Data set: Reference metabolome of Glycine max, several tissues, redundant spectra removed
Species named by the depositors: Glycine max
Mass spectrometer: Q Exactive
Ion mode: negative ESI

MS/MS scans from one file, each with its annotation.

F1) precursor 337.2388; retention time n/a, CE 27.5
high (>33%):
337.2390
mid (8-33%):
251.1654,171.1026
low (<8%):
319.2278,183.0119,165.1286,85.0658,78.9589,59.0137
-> C20H33O4-; most likely C20H34O4 as [M-H]-. No structure assigned.
Ranked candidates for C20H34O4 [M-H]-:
- 8-[2-(3-hydroxyhept-1-enyl)-5-oxocyclopentyl]octanoic acid, CCCCC(O)C=CC1CCC(=O)C1CCCCCCCC(=O)O (18%)
- CCCCC(O)CC=CC1CCC(=O)C1CCCCCCC(=O)O (15%)
- other (67%)
Annotated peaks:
- m/z 59.0137 C2H3O2-
- m/z 85.0658 C5H9O-
- m/z 165.1286 C11H17O-
- m/z 171.1026 C9H15O3-
- m/z 251.1654 C15H23O3- (loss of C5H10O)
- m/z 319.2278 C20H31O3- (loss of H2O)
- m/z 337.2390 C20H33O4- (precursor)

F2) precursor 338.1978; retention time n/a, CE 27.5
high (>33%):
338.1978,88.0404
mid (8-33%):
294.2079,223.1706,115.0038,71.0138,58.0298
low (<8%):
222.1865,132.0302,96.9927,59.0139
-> C18H28NO5-; most likely C18H29NO5 as [M-H]-. No structure assigned. Class: Carboxylic acids and derivatives.
Annotated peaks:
- m/z 58.0298 C2H4NO-
- m/z 59.0139 C2H3O2-
- m/z 71.0138 C3H3O2-
- m/z 88.0404 C3H6NO2-
- m/z 115.0038 C4H3O4-
- m/z 132.0302 C4H6NO4-
- m/z 222.1865 C14H24NO-
- m/z 223.1706 C14H23O2-
- m/z 294.2079 C17H28NO3- (loss of CO2)
- m/z 338.1978 C18H28NO5- (precursor)

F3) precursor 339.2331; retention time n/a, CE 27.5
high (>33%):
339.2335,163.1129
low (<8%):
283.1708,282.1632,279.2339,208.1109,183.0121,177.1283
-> C23H31O2-; most likely C23H32O2 as [M-H]-. No structure assigned. Class: Benzene and substituted derivatives.
Ranked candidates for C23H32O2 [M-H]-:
- 2,2`-Methylenebis(6-tert-butyl-p-cresol), Cc1cc(Cc2cc(C)cc(C(C)(C)C)c2O)c(O)c(C(C)(C)C)c1 (22%)
- Cc1cc(O)c(C(C)(C)C)cc1Cc1cc(C(C)(C)C)c(O)cc1C (10%)
- Cc1ccc(Cc2ccc(C)c(O)c2C(C)(C)C)c(C(C)(C)C)c1O (9%)
- Cc1cc(Cc2cc(C)c(O)c(C(C)(C)C)c2)cc(C(C)(C)C)c1O (4%)
- 2-[(2-hydroxy-5-pentylphenyl)methyl]-4-pentylphenol, CCCCCc1ccc(O)c(Cc2cc(CCCCC)ccc2O)c1 (4%)
- other (51%)
Annotated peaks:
- m/z 163.1129 C11H15O-
- m/z 177.1283 C12H17O-
- m/z 283.1708 C19H23O2- (loss of C4H8)
- m/z 339.2335 C23H31O2- (precursor)
